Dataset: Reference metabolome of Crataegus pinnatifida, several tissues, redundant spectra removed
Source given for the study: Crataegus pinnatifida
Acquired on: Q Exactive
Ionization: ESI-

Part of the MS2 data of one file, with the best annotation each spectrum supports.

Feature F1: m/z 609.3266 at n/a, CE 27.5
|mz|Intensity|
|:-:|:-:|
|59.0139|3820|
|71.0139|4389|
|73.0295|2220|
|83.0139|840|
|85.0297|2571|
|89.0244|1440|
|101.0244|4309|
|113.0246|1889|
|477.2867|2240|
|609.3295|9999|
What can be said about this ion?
C32H49O11-; most likely C32H50O11 as [M-H]-. No structure assigned. (p = 0.97).
Structure candidates for C32H50O11 [M-H]-, most likely first: CC(=O)C1CCC2C3CC=C4CC(OC5OC(COC6OCC(O)(CO)C6O)C(O)C(O)C5O)CCC4(C)C3CCC12C: 0.35 | other: 0.65
Fragment ions: 59.0139 C2H3O2- | 71.0139 C3H3O2- | 73.0295 C3H5O2- | 83.0139 C4H3O2- | 85.0297 C4H5O2- | 89.0244 C3H5O3- | 101.0244 C4H5O3- | 113.0246 C5H5O3- | 477.2867 C27H41O7- | 609.3295 C32H49O11- (precursor)

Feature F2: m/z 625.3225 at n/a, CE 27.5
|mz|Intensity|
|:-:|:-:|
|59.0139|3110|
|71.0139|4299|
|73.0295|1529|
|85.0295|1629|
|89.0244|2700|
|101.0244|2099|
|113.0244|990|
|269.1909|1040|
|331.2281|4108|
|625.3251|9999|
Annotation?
C32H49O12-; most likely C32H50O12 as [M-H]-. No structure assigned. (p = 0.95).
Fragment ions: 59.0139 C2H3O2- | 71.0139 C3H3O2- | 73.0295 C3H5O2- | 85.0295 C4H5O2- | 89.0244 C3H5O3- | 101.0244 C4H5O3- | 113.0244 C5H5O3- | 269.1909 C19H25O- | 331.2281 C21H31O3- | 625.3251 C32H49O12- (precursor)

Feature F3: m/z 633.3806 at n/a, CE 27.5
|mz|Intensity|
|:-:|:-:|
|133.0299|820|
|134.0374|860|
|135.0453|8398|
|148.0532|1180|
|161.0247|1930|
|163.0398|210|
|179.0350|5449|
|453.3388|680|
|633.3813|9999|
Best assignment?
C39H53O7-; most likely C39H54O7 as [M-H]-. No structure assigned. (p = 1.00).
Structure candidates for C39H54O7 [M-H]-, most likely first: Myriceric acid B, CC1(C)CCC2(C(=O)O)CCC3(COC(=O)C=Cc4ccc(O)c(O)c4)C(=CCC4C5(C)CCC(O)C(C)(C)C5CCC43C)C2C1: 0.12 | 2-O-caffeoyl maslinic acid, CC1(C)CCC2(C(=O)O)CCC3(C)C(=CCC4C5(C)CC(OC(=O)C=Cc6ccc(O)c(O)c6)C(O)C(C)(C)C5CCC43C)C2C1: 0.05 | CC1CCC2(C(=O)O)CCC3(COC(=O)C=Cc4ccc(O)c(O)c4)C(=CCC4C5(C)CCC(O)C(C)(C)C5CCC43C)C2C1C (in silico): 0.03 | other: 0.80
Fragment ions: 133.0299 C8H5O2- | 134.0374 C8H6O2-• | 135.0453 C8H7O2- | 148.0532 C9H8O2-• | 161.0247 C9H5O3- | 179.0350 C9H7O4- | 453.3388 C30H45O3- | 633.3813 C39H53O7- (precursor)

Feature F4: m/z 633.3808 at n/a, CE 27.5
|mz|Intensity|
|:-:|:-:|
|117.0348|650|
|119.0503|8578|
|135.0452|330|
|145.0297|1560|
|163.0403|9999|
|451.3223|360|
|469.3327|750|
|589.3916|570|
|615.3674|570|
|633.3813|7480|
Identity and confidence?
C39H53O7-; most likely C39H54O7 as [M-H]-. No structure assigned. (p = 0.92).
Fragment ions: 117.0348 C8H5O- | 119.0503 C8H7O- | 145.0297 C9H5O2- | 163.0403 C9H7O3- | 469.3327 C30H45O4- | 589.3916 C38H53O5- (CO2 lost) | 615.3674 C39H51O6- (H2O lost) | 633.3813 C39H53O7- (precursor)

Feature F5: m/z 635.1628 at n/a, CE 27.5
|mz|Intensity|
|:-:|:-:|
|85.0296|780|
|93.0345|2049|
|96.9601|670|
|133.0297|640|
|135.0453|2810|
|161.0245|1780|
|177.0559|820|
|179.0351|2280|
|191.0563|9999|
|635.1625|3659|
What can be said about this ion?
C29H31O16-; most likely C29H32O16 as [M-H]-. No structure assigned. (p = 0.99).
Fragment ions: 85.0296 C4H5O2- | 93.0345 C6H5O- | 133.0297 C8H5O2- | 135.0453 C8H7O2- | 161.0245 C9H5O3- | 177.0559 C10H9O3- | 179.0351 C9H7O4- | 191.0563 C7H11O6- | 635.1625 C29H31O16- (precursor)

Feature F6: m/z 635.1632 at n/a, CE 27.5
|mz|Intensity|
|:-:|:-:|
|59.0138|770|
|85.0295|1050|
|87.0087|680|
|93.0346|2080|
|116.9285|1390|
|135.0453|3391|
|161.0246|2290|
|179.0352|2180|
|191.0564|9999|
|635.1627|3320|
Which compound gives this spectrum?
C29H31O16-; most likely C29H32O16 as [M-H]-. No structure assigned. (p = 0.99).
Fragment ions: 59.0138 C2H3O2- | 85.0295 C4H5O2- | 87.0087 C3H3O3- | 93.0346 C6H5O- | 135.0453 C8H7O2- | 161.0246 C9H5O3- | 179.0352 C9H7O4- | 191.0564 C7H11O6- | 635.1627 C29H31O16- (precursor)

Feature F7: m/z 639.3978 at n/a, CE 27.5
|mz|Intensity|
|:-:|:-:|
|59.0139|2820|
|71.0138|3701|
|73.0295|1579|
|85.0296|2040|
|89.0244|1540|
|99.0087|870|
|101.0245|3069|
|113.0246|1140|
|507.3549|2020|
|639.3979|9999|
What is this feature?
C31H59O13-; most likely C31H60O13 as [M-H]-. No structure assigned. (p = 0.97).
Fragment ions: 59.0139 C2H3O2- | 71.0138 C3H3O2- | 73.0295 C3H5O2- | 85.0296 C4H5O2- | 89.0244 C3H5O3- | 99.0087 C4H3O3- | 101.0245 C4H5O3- | 113.0246 C5H5O3- | 507.3549 C26H51O9- | 639.3979 C31H59O13- (precursor)

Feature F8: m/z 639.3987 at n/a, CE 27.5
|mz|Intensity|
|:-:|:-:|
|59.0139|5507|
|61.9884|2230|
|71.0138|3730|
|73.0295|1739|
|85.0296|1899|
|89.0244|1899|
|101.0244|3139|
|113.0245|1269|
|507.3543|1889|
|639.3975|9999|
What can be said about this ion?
Composition C31H59O13-; not identified further. (p = 0.97).
Fragment ions: 59.0139 C2H3O2- | 71.0138 C3H3O2- | 73.0295 C3H5O2- | 85.0296 C4H5O2- | 89.0244 C3H5O3- | 101.0244 C4H5O3- | 113.0245 C5H5O3- | 507.3543 C26H51O9- | 639.3975 C31H59O13- (precursor)

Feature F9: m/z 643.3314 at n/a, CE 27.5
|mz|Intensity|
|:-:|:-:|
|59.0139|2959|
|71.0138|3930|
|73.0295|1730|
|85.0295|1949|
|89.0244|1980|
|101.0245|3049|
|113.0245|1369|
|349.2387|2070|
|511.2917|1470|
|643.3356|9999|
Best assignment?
C32H51O13-; most likely C32H52O13 as [M-H]-. No structure assigned. (p = 0.96).
Fragment ions: 59.0139 C2H3O2- | 71.0138 C3H3O2- | 73.0295 C3H5O2- | 85.0295 C4H5O2- | 89.0244 C3H5O3- | 101.0245 C4H5O3- | 113.0245 C5H5O3- | 349.2387 C21H33O4- | 511.2917 C27H43O9- | 643.3356 C32H51O13- (precursor)

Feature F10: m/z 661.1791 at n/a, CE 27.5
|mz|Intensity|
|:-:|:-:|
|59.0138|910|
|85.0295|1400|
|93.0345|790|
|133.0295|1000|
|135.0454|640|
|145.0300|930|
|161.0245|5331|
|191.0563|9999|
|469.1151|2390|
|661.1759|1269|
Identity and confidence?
Composition C31H33O16-; not identified further. (p = 0.99).
Fragment ions: 59.0138 C2H3O2- | 85.0295 C4H5O2- | 93.0345 C6H5O- | 133.0295 C8H5O2- | 135.0454 C8H7O2- | 145.0300 C9H5O2- | 161.0245 C9H5O3- | 191.0563 C7H11O6- | 469.1151 C24H21O10- | 661.1759 C31H33O16- (precursor)

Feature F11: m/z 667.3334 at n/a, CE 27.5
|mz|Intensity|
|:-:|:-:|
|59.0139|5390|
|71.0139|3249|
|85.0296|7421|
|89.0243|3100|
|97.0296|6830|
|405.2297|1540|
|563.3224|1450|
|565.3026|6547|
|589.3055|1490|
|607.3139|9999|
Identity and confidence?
Composition C34H51O13-; not identified further. (p = 0.99).
Fragment ions: 59.0139 C2H3O2- | 71.0139 C3H3O2- | 85.0296 C4H5O2- | 89.0243 C3H5O3- | 97.0296 C5H5O2- | 405.2297 C23H33O6- | 563.3224 C31H47O9- | 565.3026 C30H45O10- | 607.3139 C32H47O11- (C2H4O2 lost)

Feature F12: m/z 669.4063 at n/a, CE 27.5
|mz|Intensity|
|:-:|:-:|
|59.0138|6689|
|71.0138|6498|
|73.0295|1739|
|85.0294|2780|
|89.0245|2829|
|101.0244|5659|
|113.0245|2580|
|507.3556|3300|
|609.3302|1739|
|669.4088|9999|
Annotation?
C32H61O14-; most likely C32H62O14 as [M-H]-. No structure assigned. (p = 0.93).
Fragment ions: 59.0138 C2H3O2- | 71.0138 C3H3O2- | 73.0295 C3H5O2- | 85.0294 C4H5O2- | 89.0245 C3H5O3- | 101.0244 C4H5O3- | 113.0245 C5H5O3- | 507.3556 C26H51O9- | 669.4088 C32H61O14- (precursor)

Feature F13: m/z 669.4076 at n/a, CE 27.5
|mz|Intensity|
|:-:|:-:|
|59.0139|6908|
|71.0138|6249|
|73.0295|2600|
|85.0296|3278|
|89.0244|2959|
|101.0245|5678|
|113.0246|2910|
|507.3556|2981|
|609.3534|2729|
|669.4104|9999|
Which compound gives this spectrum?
Composition C32H61O14-; not identified further. (p = 0.97).
Fragment ions: 59.0139 C2H3O2- | 71.0138 C3H3O2- | 73.0295 C3H5O2- | 85.0296 C4H5O2- | 89.0244 C3H5O3- | 101.0245 C4H5O3- | 113.0246 C5H5O3- | 507.3556 C26H51O9- | 669.4104 C32H61O14- (precursor)

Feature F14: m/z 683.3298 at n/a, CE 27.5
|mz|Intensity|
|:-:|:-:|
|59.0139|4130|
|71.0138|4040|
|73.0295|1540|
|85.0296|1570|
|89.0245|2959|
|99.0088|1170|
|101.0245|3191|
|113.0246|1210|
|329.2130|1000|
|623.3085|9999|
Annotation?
C34H51O14-; most likely C32H48O12 as [M+CH3COO]-. No structure assigned. (p = 0.93).
Fragment ions: 59.0139 C2H3O2- | 71.0138 C3H3O2- | 73.0295 C3H5O2- | 85.0296 C4H5O2- | 89.0245 C3H5O3- | 99.0088 C4H3O3- | 101.0245 C4H5O3- | 113.0246 C5H5O3- | 329.2130 C21H29O3- | 623.3085 C32H47O12- (C2H4O2 lost)

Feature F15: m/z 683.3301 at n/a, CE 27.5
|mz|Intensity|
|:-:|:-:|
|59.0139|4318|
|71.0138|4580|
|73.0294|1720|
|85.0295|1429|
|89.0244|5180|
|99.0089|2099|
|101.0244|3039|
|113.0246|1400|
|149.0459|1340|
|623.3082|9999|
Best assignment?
C34H51O14-; most likely C32H48O12 as [M+CH3COO]-. No structure assigned. (p = 0.93).
Fragment ions: 59.0139 C2H3O2- | 71.0138 C3H3O2- | 73.0294 C3H5O2- | 85.0295 C4H5O2- | 89.0244 C3H5O3- | 99.0089 C4H3O3- | 101.0244 C4H5O3- | 113.0246 C5H5O3- | 149.0459 C5H9O5- | 623.3082 C32H47O12- (C2H4O2 lost)

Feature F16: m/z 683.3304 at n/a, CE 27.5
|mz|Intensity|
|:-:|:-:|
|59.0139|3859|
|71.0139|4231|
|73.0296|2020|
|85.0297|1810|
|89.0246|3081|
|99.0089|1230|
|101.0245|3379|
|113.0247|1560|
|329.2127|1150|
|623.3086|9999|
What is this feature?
C34H51O14-; most likely C32H48O12 as [M+CH3COO]-. No structure assigned. (p = 0.93).
Fragment ions: 59.0139 C2H3O2- | 71.0139 C3H3O2- | 73.0296 C3H5O2- | 85.0297 C4H5O2- | 89.0246 C3H5O3- | 99.0089 C4H3O3- | 101.0245 C4H5O3- | 113.0247 C5H5O3- | 329.2127 C21H29O3- | 623.3086 C32H47O12- (C2H4O2 lost)

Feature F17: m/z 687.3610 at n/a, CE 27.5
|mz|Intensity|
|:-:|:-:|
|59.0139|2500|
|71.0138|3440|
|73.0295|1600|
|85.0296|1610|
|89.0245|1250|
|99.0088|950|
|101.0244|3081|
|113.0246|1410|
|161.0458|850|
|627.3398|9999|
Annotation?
Composition C34H55O14-; not identified further. (p = 0.99).
Fragment ions: 59.0139 C2H3O2- | 71.0138 C3H3O2- | 73.0295 C3H5O2- | 85.0296 C4H5O2- | 89.0245 C3H5O3- | 99.0088 C4H3O3- | 101.0244 C4H5O3- | 113.0246 C5H5O3- | 161.0458 C6H9O5- | 627.3398 C32H51O12- (C2H4O2 lost)

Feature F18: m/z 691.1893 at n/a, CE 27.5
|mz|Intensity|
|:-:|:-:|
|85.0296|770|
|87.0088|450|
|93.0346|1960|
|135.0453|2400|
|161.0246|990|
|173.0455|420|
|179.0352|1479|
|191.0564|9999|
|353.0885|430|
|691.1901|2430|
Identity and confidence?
C32H35O17-; most likely C32H36O17 as [M-H]-. No structure assigned. (p = 0.98).
Structure candidates for C32H36O17 [M-H]-, most likely first: COc1cc(C=CC(=O)OCC2OC(Oc3ccc(C=CC(=O)OC4CC(O)(C(=O)O)CC(O)C4O)cc3O)C(O)C(O)C2O)ccc1O (in silico): 0.15 | other: 0.85
Fragment ions: 85.0296 C4H5O2- | 87.0088 C3H3O3- | 93.0346 C6H5O- | 135.0453 C8H7O2- | 161.0246 C9H5O3- | 173.0455 C7H9O5- | 179.0352 C9H7O4- | 191.0564 C7H11O6- | 353.0885 C16H17O9- | 691.1901 C32H35O17- (precursor)

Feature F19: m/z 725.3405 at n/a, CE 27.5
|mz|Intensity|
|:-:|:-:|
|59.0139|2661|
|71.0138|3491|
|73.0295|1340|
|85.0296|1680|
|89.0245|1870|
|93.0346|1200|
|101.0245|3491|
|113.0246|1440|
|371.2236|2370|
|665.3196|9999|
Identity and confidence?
C36H53O15-; most likely C34H50O13 as [M+CH3COO]-. No structure assigned. (p = 0.91).
Fragment ions: 59.0139 C2H3O2- | 71.0138 C3H3O2- | 73.0295 C3H5O2- | 85.0296 C4H5O2- | 89.0245 C3H5O3- | 93.0346 C6H5O- | 101.0245 C4H5O3- | 113.0246 C5H5O3- | 371.2236 C23H31O4- | 665.3196 C34H49O13- (C2H4O2 lost)

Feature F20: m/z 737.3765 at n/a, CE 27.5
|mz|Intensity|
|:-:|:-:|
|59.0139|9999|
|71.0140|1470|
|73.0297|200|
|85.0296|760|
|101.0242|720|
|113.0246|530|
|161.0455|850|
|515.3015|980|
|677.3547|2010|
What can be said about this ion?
Composition C38H57O14-; not identified further. (p = 0.98).
Fragment ions: 59.0139 C2H3O2- | 71.0140 C3H3O2- | 85.0296 C4H5O2- | 101.0242 C4H5O3- | 113.0246 C5H5O3- | 161.0455 C6H9O5- | 515.3015 C30H43O7- | 677.3547 C36H53O12- (C2H4O2 lost)

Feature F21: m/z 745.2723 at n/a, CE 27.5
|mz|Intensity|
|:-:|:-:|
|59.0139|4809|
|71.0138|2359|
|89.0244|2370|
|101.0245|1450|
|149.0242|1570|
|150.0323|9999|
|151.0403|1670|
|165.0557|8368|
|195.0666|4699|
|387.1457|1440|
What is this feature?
Composition C37H45O16-; not identified further. Likely class: Lignan glycosides. (p = 1.00).
Fragment ions: 59.0139 C2H3O2- | 71.0138 C3H3O2- | 89.0244 C3H5O3- | 101.0245 C4H5O3- | 149.0242 C8H5O3- | 150.0323 C8H6O3-• | 151.0403 C8H7O3- | 165.0557 C9H9O3- | 195.0666 C10H11O4- | 387.1457 C21H23O7-

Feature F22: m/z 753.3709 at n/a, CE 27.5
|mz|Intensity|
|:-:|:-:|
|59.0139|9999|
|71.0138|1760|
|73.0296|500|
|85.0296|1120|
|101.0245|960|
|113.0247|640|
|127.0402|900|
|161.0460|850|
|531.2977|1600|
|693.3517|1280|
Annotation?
Composition C38H57O15-; not identified further. (p = 0.95).
Structure candidates for C38H58O15 [M-H]-, most likely first: COC1C(O)C(OC2CCC3(C)C(CCC4C3CCC3(C)C(C5=CC(=O)OC5)C(OC(C)=O)CC43O)C2)OC(C)C1OC1OC(CO)C(O)C(O)C1O: 0.10 | other: 0.90
Fragment ions: 59.0139 C2H3O2- | 71.0138 C3H3O2- | 73.0296 C3H5O2- | 85.0296 C4H5O2- | 101.0245 C4H5O3- | 113.0247 C5H5O3- | 127.0402 C6H7O3- | 161.0460 C6H9O5- | 531.2977 C30H43O8- | 693.3517 C36H53O13- (C2H4O2 lost)

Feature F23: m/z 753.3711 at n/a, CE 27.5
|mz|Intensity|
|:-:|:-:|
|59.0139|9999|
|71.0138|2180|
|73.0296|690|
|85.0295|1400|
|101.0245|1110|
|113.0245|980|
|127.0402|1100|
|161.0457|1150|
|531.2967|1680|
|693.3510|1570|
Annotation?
Composition C38H57O15-; not identified further. (p = 0.95).
Structure candidates for C38H58O15 [M-H]-, most likely first: COC1C(O)C(OC2CCC3(C)C(CCC4C3CCC3(C)C(C5=CC(=O)OC5)C(OC(C)=O)CC43O)C2)OC(C)C1OC1OC(CO)C(O)C(O)C1O: 0.10 | other: 0.90
Fragment ions: 59.0139 C2H3O2- | 71.0138 C3H3O2- | 73.0296 C3H5O2- | 85.0295 C4H5O2- | 101.0245 C4H5O3- | 113.0245 C5H5O3- | 127.0402 C6H7O3- | 161.0457 C6H9O5- | 531.2967 C30H43O8- | 693.3510 C36H53O13- (C2H4O2 lost)

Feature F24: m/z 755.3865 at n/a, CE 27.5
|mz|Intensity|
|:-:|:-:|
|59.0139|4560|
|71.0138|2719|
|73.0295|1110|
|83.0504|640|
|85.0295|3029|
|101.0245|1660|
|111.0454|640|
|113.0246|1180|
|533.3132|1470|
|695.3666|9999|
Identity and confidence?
Composition C38H59O15-; not identified further. (p = 0.93).
Fragment ions: 59.0139 C2H3O2- | 71.0138 C3H3O2- | 73.0295 C3H5O2- | 83.0504 C5H7O- | 85.0295 C4H5O2- | 101.0245 C4H5O3- | 111.0454 C6H7O2- | 113.0246 C5H5O3- | 533.3132 C30H45O8- | 695.3666 C36H55O13- (C2H4O2 lost)

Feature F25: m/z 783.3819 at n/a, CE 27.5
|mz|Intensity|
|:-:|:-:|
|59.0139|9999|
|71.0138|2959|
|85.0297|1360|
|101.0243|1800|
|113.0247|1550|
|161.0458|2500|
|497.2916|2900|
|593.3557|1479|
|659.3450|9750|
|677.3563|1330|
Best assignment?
Composition C39H59O16-; not identified further. Likely class: Steroids and steroid derivatives. (p = 0.98).
Fragment ions: 59.0139 C2H3O2- | 71.0138 C3H3O2- | 85.0297 C4H5O2- | 101.0243 C4H5O3- | 113.0247 C5H5O3- | 161.0458 C6H9O5- | 497.2916 C30H41O6- | 593.3557 C29H53O12- | 659.3450 C36H51O11- | 677.3563 C36H53O12-
